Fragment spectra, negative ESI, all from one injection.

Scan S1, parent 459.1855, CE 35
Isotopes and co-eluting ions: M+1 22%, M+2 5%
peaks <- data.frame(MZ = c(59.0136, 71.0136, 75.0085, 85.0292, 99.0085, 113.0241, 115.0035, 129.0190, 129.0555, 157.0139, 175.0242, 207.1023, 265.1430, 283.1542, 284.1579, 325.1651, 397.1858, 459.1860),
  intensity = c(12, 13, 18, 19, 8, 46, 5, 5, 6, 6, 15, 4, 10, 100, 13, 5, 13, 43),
  ann = c("C2H3O2-", "C3H3O2-", "C2H3O3-", "C4H5O2-", "C4H3O3-", "C5H5O3-", "C4H3O4-", "C5H5O4-", "C6H9O3-", "C6H5O5-", "C6H7O6-", "C12H15O3-", "C15H21O4-", "C15H23O5-", NA, "C17H25O6-", "C20H29O8-", "C21H31O11- precursor"))
Best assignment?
C21H31O11-; most likely C21H32O11 as [M-H]-. No structure assigned. Confidence 0.98. Retention 6.3 min.

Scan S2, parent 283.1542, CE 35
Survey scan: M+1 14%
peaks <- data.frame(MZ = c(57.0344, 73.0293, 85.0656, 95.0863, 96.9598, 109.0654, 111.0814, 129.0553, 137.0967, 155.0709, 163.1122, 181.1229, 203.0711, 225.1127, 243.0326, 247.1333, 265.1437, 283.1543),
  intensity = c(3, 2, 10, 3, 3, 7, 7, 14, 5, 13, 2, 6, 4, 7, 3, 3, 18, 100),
  ann = c("C3H5O-", "C3H5O2-", "C5H9O-", "C7H11-", NA, "C7H9O-", "C7H11O-", "C6H9O3-", "C9H13O-", "C8H11O3-", "C11H15O-", "C11H17O2-", "C12H11O3-", "C12H17O4-", NA, "C15H19O3-", "C15H21O4-", "C15H23O5- precursor"))
Identity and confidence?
C15H23O5-; most likely C15H24O5 as [M-H]-. No structure assigned. Confidence 0.96. Retention 6.6 min.

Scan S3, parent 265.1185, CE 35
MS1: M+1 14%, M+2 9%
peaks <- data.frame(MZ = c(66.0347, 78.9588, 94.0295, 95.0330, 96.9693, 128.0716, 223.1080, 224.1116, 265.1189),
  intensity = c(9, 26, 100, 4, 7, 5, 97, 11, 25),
  ann = c("C4H4N-", NA, "C5H4NO-", NA, NA, "C6H10NO2-", "C11H15N2O3-", NA, "C13H17N2O4- precursor"))
What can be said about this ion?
C13H17N2O4-; most likely C13H18N2O4 as [M-H]-. No structure assigned. Confidence 0.89. Retention 6.6 min.
Structure candidates for C13H18N2O4 [M-H]-, most likely first: CC(=O)NC(CCCCn1cccc1C=O)C(=O)O (in silico) (19%); CC(=O)NC(CCCCn1ccccc1=O)C(=O)O (in silico) (3%); none of these (78%)

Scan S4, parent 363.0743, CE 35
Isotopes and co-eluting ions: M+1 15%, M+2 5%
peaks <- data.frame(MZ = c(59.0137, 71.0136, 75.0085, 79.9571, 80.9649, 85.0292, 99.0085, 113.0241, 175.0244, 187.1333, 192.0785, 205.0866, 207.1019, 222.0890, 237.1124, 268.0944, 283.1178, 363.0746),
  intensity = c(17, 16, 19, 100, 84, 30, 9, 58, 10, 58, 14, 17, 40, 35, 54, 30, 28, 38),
  ann = c("C2H3O2-", "C3H3O2-", "C2H3O3-", NA, "HO3S-", "C4H5O2-", "C4H3O3-", "C5H5O3-", "C6H7O6-", NA, "C11H12O3-•", "C12H13O3-", "C12H15O3-", "C12H14O4-•", "C13H17O4-", "C13H16O6-•", "C14H19O6-", "C14H19O9S- precursor"))
Which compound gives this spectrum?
C14H19O9S-; most likely C14H20O9S as [M-H]-. No structure assigned. Confidence 0.97. Retention 6.6 min.

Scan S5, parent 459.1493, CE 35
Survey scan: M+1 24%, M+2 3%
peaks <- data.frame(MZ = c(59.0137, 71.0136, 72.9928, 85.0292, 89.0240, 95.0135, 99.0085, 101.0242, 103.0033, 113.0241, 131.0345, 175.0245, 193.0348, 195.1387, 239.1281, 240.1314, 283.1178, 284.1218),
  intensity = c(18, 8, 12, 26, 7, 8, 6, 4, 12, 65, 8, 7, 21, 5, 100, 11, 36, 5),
  ann = c("C2H3O2-", "C3H3O2-", "C2HO3-", "C4H5O2-", "C3H5O3-", "C5H3O2-", "C4H3O3-", "C4H5O3-", "C3H3O4-", "C5H5O3-", "C5H7O4-", "C6H7O6-", "C6H9O7-", "C12H19O2-", "C13H19O4-", NA, "C14H19O6-", NA))
What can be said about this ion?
C20H27O12-; most likely C20H28O12 as [M-H]-. No structure assigned. Confidence 0.98. Retention 6.6 min.

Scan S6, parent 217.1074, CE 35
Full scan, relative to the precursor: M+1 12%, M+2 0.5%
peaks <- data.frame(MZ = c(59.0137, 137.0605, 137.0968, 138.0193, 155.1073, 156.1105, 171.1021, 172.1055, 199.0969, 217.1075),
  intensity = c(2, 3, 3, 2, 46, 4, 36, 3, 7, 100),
  ann = c("C2H3O2-", "C8H9O2-", "C9H13O-", NA, "C9H15O2-", NA, "C9H15O3-", NA, "C10H15O4-", "C10H17O5- precursor"))
What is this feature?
The ion is C10H17O5-. Confidence 1.00. Retention 6.5 min.

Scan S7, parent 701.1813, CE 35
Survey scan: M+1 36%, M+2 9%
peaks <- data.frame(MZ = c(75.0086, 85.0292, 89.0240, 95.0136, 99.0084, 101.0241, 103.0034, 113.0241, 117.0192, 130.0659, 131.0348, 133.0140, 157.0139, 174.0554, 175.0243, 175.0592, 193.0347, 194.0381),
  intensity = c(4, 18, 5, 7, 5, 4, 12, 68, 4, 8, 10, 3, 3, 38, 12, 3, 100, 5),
  ann = c(NA, "C4H5O2-", "C3H5O3-", "C5H3O2-", "C4H3O3-", "C4H5O3-", "C3H3O4-", "C5H5O3-", "C4H5O4-", "C9H8N-", "C5H7O4-", NA, NA, "C10H8NO2-", "C6H7O6-", NA, "C6H9O7-", NA))
Which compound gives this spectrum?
The ion is C32H33N2O16-. Confidence 0.96. Retention 6.2 min.
Structure candidates for C16H17NO8 [2M-H]-, most likely first: Indolylacetylglucuronide, O=C(Cc1c[nH]c2ccccc12)OC1OC(C(=O)O)C(O)C(O)C1O (19%); O=C(O)C1OC(OC2C(=NO)C=Cc3ccccc32)C(O)C(O)C1O (8%); O=C(Cc1cc2ccccc2[nH]1)OC1OC(C(=O)O)C(O)C(O)C1O (in silico) (4%); none of these (69%)

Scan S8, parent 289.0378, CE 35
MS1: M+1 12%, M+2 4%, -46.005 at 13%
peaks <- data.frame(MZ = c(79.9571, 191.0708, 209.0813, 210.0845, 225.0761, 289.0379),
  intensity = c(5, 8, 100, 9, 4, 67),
  ann = c(NA, "C11H11O3-", "C11H13O4-", NA, "C11H13O5-", "C11H13O7S- precursor"))
What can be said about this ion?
The ion is C11H13O7S-. Confidence 1.00. Retention 6.1 min.

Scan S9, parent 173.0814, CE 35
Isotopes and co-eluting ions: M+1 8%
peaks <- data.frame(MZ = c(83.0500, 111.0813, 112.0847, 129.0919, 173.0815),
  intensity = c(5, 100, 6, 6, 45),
  ann = c("C5H7O-", "C7H11O-", NA, "C7H13O2-", "C8H13O4- precursor"))
Which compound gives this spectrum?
Level 2: Suberic acid | C8H14O4 | [M-H]- | O=C(O)CCCCCCC(=O)O Shorthand FA 8:1;O2. Class: Lipids and lipid-like molecules / Fatty Acyls. Retention 6.3 min.

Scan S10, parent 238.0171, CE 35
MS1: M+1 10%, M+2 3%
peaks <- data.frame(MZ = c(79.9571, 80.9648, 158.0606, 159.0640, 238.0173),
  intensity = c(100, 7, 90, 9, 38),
  ann = c(NA, "HO3S-", "C10H8NO-", NA, "C10H8NO4S- precursor"))
What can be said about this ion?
C10H8NO4S-; most likely C10H9NO4S as [M-H]-. No structure assigned. Class: Naphthalenes. Confidence 1.00. Retention 6.5 min.

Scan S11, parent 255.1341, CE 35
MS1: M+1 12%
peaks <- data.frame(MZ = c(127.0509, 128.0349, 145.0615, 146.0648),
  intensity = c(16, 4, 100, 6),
  ann = c("C5H7N2O2-", NA, "C5H9N2O3-", NA))
Identity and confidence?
C12H19N2O4-; most likely C12H20N2O4 as [M-H]-. No structure assigned. Confidence 0.99. Retention 6.3 min.
Structure candidates for C12H20N2O4 [M-H]-, most likely first: 5-amino-2-(hept-3-enoylamino)-5-oxopentanoic acid, CCCC=CCC(=O)NC(CCC(N)=O)C(=O)O (in silico) (14%); N(2)-[(2E)-3-methylhex-2-enoyl]-glutamine, CCCC(C)=CC(=O)NC(CCC(N)=O)C(=O)O (11%); none of these (75%)

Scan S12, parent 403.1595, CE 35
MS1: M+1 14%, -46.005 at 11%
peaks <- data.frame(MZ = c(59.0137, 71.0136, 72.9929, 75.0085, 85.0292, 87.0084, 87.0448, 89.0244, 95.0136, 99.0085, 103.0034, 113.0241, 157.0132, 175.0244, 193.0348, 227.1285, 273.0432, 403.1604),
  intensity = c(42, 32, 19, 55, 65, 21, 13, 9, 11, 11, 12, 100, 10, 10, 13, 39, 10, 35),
  ann = c("C2H3O2-", "C3H3O2-", "C2HO3-", "C2H3O3-", "C4H5O2-", "C3H3O3-", "C4H7O2-", "C3H5O3-", "C5H3O2-", "C4H3O3-", "C3H3O4-", "C5H5O3-", "C6H5O5-", "C6H7O6-", "C6H9O7-", "C12H19O4-", NA, "C18H27O10- precursor"))
What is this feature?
The ion is C18H27O10-. Confidence 1.00. Retention 6.5 min.

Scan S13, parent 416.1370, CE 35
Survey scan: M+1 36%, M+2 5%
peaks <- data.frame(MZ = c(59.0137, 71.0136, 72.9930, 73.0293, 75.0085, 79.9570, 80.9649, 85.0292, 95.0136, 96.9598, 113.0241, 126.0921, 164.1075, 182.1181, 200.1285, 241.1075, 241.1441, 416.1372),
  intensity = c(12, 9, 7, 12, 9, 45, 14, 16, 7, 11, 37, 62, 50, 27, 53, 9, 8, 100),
  ann = c("C2H3O2-", "C3H3O2-", "C2HO3-", "C3H5O2-", "C2H3O3-", NA, "HO3S-", "C4H5O2-", "C5H3O2-", "HO4S-", "C5H5O3-", "C7H12NO-", "C10H14NO-", "C10H16NO2-", "C10H18NO3-", "C12H17O5-", "C13H21O4-", "C18H26NO8S- precursor"))
What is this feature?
Best formula C18H27NO8S as [M-H]-; not identified further. Retention 6.2 min.

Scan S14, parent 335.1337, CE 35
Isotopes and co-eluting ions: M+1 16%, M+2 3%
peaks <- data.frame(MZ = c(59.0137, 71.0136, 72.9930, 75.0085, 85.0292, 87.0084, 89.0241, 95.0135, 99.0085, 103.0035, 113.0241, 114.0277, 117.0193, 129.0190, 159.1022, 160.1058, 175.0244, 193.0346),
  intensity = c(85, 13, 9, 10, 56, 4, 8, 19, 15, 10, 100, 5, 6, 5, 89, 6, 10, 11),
  ann = c("C2H3O2-", "C3H3O2-", "C2HO3-", "C2H3O3-", "C4H5O2-", NA, "C3H5O3-", "C5H3O2-", "C4H3O3-", "C3H3O4-", "C5H5O3-", NA, "C4H5O4-", "C5H5O4-", "C8H15O3-", NA, "C6H7O6-", "C6H9O7-"))
What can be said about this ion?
C14H23O9-; most likely C14H24O9 as [M-H]-. No structure assigned. Confidence 0.99. Retention 6.7 min.

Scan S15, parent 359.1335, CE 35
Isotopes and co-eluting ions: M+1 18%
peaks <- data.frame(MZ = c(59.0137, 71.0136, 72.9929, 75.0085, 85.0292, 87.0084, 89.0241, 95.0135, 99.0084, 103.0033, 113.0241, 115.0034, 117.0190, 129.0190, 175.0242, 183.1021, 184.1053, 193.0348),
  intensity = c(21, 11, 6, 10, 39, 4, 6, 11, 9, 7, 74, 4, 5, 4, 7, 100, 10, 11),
  ann = c("C2H3O2-", "C3H3O2-", "C2HO3-", "C2H3O3-", "C4H5O2-", "C3H3O3-", "C3H5O3-", "C5H3O2-", "C4H3O3-", "C3H3O4-", "C5H5O3-", "C4H3O4-", "C4H5O4-", "C5H5O4-", "C6H7O6-", "C10H15O3-", NA, "C6H9O7-"))
Annotation?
C16H23O9-; most likely C16H24O9 as [M-H]-. No structure assigned. Confidence 0.98. Retention 6.2 min.
Structure candidates for C16H24O9 [M-H]-, most likely first: CC(=CC1C(C(=O)OC2OC(C(=O)O)C(O)C(O)C2O)C1(C)C)CO (12%); none of these (88%)

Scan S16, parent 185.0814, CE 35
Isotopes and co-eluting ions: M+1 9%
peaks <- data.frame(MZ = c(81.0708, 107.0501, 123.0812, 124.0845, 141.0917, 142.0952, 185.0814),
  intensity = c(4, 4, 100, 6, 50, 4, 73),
  ann = c("C6H9-", NA, "C8H11O-", NA, "C8H13O2-", NA, "C9H13O4- precursor"))
Annotation?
C9H13O4-; most likely C9H14O4 as [M-H]-. No structure assigned. Confidence 0.99. Retention 6.4 min.

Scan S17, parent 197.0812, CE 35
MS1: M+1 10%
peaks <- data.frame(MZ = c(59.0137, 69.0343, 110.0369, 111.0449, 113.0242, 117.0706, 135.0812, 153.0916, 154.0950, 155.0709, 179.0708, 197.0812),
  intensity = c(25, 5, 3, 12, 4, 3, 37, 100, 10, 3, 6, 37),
  ann = c(NA, "C4H5O-", NA, "C6H7O2-", "C5H5O3-", NA, "C9H11O-", "C9H13O2-", NA, "C8H11O3-", "C10H11O3-", "C10H13O4- precursor"))
Identity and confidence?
Level 3: related to the [M-H]- ion of 5,9-dihydroxy-5,7,7-trimethyl-4,5a,6,8,8a,9-hexahydro-1H-azuleno[5,6-c]furan-3-one, CC1(C)CC2C(O)C3=C(CC(C)(O)C2C1)C(=O)OC3, with -C5H8 (-68.0626 Da). 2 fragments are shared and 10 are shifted. That gives C10H14O4 ([M-H]-). The link is tentative. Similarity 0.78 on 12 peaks. Retention 6.6 min.

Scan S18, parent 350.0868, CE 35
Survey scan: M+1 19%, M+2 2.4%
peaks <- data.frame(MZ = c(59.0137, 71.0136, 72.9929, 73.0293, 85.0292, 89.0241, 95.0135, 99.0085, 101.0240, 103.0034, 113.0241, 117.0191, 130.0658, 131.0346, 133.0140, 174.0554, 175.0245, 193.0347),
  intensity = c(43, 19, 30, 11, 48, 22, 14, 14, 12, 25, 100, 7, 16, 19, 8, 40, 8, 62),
  ann = c("C2H3O2-", "C3H3O2-", "C2HO3-", "C3H5O2-", "C4H5O2-", "C3H5O3-", "C5H3O2-", "C4H3O3-", "C4H5O3-", "C3H3O4-", "C5H5O3-", "C4H5O4-", "C9H8N-", "C5H7O4-", "C4H5O5-", "C10H8NO2-", "C6H7O6-", "C6H9O7-"))
What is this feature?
C16H16NO8-; most likely C16H17NO8 as [M-H]-. No structure assigned. Confidence 1.00. Retention 6.2 min.
Structure candidates for C16H17NO8 [M-H]-, most likely first: Indolylacetylglucuronide, O=C(Cc1c[nH]c2ccccc12)OC1OC(C(=O)O)C(O)C(O)C1O (14%); none of these (86%)

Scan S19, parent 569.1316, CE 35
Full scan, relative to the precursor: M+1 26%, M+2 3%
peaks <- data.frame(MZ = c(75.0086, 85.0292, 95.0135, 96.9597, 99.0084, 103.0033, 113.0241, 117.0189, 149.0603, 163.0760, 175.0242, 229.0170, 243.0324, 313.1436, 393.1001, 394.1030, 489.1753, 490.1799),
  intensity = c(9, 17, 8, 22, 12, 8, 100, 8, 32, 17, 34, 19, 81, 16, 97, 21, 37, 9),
  ann = c("C2H3O3-", "C4H5O2-", "C5H3O2-", "HO4S-", "C4H3O3-", "C3H3O4-", "C5H5O3-", "C4H5O4-", "C9H9O2-", "C10H11O2-", "C6H7O6-", "C9H9O5S-", "C10H11O5S-", "C19H21O4-", "C19H21O7S-", NA, "C25H29O10-", NA))
Identity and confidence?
C25H29O13S-; most likely C25H30O13S as [M-H]-. No structure assigned. Confidence 0.99. Retention 6.5 min.

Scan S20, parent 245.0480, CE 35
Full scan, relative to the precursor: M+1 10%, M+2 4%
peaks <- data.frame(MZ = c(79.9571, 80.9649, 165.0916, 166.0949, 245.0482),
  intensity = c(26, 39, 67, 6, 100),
  ann = c(NA, "HO3S-", "C10H13O2-", NA, "C10H13O5S- precursor"))
Annotation?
C10H13O5S-; most likely C10H14O5S as [M-H]-. No structure assigned. Confidence 1.00. Retention 6.2 min.
Structure candidates for C10H14O5S [M-H]-, most likely first: (3-tert-butyl-4-hydroxyphenyl) hydrogen sulfate, CC(C)(C)c1cc(OS(=O)(=O)O)ccc1O (41%); (2-tert-butyl-4-hydroxyphenyl) hydrogen sulfate, CC(C)(C)c1cc(O)ccc1OS(=O)(=O)O (in silico) (6%); none of these (53%)

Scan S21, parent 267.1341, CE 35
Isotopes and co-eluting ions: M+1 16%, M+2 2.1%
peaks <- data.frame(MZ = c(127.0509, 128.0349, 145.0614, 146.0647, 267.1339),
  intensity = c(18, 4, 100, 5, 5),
  ann = c("C5H7N2O2-", NA, "C5H9N2O3-", NA, "C13H19N2O4- precursor"))
Identity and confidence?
C13H19N2O4-; most likely C13H20N2O4 as [M-H]-. No structure assigned. Confidence 0.99. Retention 6.5 min.

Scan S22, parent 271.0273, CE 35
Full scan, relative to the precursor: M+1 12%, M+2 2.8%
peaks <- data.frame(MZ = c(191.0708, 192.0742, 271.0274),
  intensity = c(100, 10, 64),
  ann = c("C11H11O3-", NA, "C11H11O6S- precursor"))
Best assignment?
C11H11O6S-; most likely C11H12O6S as [M-H]-. No structure assigned. Confidence 0.99. Retention 6.1 min.
Structure candidates for C11H12O6S [M-H]-, most likely first: 5-(4'-Hydroxyphenyl)-gamma-valerolactone 4'-sulfate, O=C1CCC(Cc2ccc(OS(=O)(=O)O)cc2)O1 (15%); 5-(Hydroxyphenyl)-gamma-valerolactone-O-sulphate, O=C1CCC(Cc2cccc(OS(=O)(=O)O)c2)O1 (3%); none of these (82%)

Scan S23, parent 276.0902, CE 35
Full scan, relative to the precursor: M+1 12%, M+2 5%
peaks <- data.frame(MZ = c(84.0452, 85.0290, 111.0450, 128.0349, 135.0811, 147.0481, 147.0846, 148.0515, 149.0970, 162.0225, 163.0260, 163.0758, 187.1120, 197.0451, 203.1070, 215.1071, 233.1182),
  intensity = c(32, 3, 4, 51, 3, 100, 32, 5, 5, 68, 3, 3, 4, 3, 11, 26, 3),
  ann = c("C4H6NO-", NA, "C6H7O2-", "C5H6NO3-", NA, "C6H11O2S-", "C7H15OS-", NA, "C10H13O-", "C5H8NO3S-", NA, NA, NA, NA, NA, NA, NA))
What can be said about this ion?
C11H18NO5S-; most likely C11H19NO5S as [M-H]-. No structure assigned. Class: Carboxylic acids and derivatives. Confidence 0.98. Retention 6.6 min.
Structure candidates for C11H19NO5S [M-H]-, most likely first: CCCC(CC(=O)O)SCC(NC(C)=O)C(=O)O (in silico) (9%); CC(=O)NC(CSC(CC(=O)O)C(C)C)C(=O)O (in silico) (5%); none of these (86%)

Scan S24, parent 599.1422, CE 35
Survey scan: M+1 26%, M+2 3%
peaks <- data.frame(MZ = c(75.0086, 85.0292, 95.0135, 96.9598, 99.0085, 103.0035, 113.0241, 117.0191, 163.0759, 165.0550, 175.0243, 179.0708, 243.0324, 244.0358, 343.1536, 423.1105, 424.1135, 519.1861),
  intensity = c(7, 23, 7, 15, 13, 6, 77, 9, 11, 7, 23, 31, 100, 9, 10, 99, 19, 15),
  ann = c("C2H3O3-", "C4H5O2-", "C5H3O2-", "HO4S-", "C4H3O3-", "C3H3O4-", "C5H5O3-", "C4H5O4-", "C10H11O2-", "C9H9O3-", "C6H7O6-", "C10H11O3-", "C10H11O5S-", NA, "C20H23O5-", "C20H23O8S-", NA, "C26H31O11-"))
What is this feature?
The ion is C26H31O14S-. Confidence 0.98. Retention 6.6 min.

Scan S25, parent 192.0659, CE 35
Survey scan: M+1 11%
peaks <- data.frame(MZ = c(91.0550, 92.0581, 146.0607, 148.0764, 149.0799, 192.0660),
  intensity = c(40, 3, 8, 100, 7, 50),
  ann = c("C7H7-", NA, "C9H8NO-", "C9H10NO-", NA, "C10H10NO3- precursor"))
What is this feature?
The ion is C10H10NO3-. Confidence 1.00. Retention 6.4 min.

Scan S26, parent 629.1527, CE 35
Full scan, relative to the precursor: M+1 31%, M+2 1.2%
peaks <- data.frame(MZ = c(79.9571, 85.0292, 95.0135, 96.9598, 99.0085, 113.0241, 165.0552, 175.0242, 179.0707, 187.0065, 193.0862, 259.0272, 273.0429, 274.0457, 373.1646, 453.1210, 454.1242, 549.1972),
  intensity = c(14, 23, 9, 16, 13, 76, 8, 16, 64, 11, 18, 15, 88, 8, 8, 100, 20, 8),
  ann = c(NA, "C4H5O2-", "C5H3O2-", "HO4S-", "C4H3O3-", "C5H5O3-", "C9H9O3-", "C6H7O6-", "C10H11O3-", "C7H7O4S-", "C11H13O3-", "C10H11O6S-", "C11H13O6S-", NA, "C21H25O6-", "C21H25O9S-", NA, "C27H33O12-"))
Annotation?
C27H33O15S-; most likely C27H34O15S as [M-H]-. No structure assigned. Class: Diarylheptanoids. Confidence 0.98. Retention 6.5 min.

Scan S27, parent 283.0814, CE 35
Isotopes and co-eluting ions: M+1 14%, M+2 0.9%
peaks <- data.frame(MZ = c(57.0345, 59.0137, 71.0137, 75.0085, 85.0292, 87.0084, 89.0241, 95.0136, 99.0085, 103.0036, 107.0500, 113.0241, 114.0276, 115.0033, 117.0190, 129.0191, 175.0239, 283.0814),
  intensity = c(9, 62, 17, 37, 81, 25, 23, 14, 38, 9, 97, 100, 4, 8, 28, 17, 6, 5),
  ann = c("C3H5O-", "C2H3O2-", "C3H3O2-", "C2H3O3-", "C4H5O2-", "C3H3O3-", "C3H5O3-", "C5H3O2-", "C4H3O3-", "C3H3O4-", "C7H7O-", "C5H5O3-", NA, "C4H3O4-", "C4H5O4-", "C5H5O4-", "C6H7O6-", "C13H15O7- precursor"))
Which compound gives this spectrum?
Putatively P-cresol glucuronide (C13H16O7, [M-H]-): Cc1ccc(OC2OC(C(=O)O)C(O)C(O)C2O)cc1 Regioisomers cannot be ruled out by MS2. Retention 6.1 min.

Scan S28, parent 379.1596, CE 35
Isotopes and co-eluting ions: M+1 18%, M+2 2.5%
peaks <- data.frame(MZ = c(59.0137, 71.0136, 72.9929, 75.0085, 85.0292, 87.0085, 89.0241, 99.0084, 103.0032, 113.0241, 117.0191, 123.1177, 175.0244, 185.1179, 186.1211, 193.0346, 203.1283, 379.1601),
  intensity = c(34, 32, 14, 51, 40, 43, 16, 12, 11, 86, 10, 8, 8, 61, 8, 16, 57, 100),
  ann = c("C2H3O2-", "C3H3O2-", "C2HO3-", "C2H3O3-", "C4H5O2-", "C3H3O3-", "C3H5O3-", "C4H3O3-", "C3H3O4-", "C5H5O3-", "C4H5O4-", "C9H15-", "C6H7O6-", "C10H17O3-", NA, "C6H9O7-", "C10H19O4-", "C16H27O10- precursor"))
Which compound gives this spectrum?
C16H27O10-; most likely C16H28O10 as [M-H]-. No structure assigned. Confidence 0.99. Retention 6.4 min.

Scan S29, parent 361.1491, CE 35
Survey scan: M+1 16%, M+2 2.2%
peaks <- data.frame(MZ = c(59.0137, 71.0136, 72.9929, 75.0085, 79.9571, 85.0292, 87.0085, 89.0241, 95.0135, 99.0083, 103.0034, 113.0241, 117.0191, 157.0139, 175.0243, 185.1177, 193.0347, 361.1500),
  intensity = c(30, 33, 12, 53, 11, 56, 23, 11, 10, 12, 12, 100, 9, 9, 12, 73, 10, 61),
  ann = c("C2H3O2-", "C3H3O2-", "C2HO3-", "C2H3O3-", NA, "C4H5O2-", "C3H3O3-", "C3H5O3-", "C5H3O2-", "C4H3O3-", "C3H3O4-", "C5H5O3-", "C4H5O4-", "C6H5O5-", "C6H7O6-", "C10H17O3-", "C6H9O7-", "C16H25O9- precursor"))
What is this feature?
C16H25O9-; most likely C16H26O9 as [M-H]-. No structure assigned. Confidence 0.99. Retention 6.6 min.

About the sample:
Instrument: Thermo Orbitrap Exploris 480
Run type: pooled QC
Sample: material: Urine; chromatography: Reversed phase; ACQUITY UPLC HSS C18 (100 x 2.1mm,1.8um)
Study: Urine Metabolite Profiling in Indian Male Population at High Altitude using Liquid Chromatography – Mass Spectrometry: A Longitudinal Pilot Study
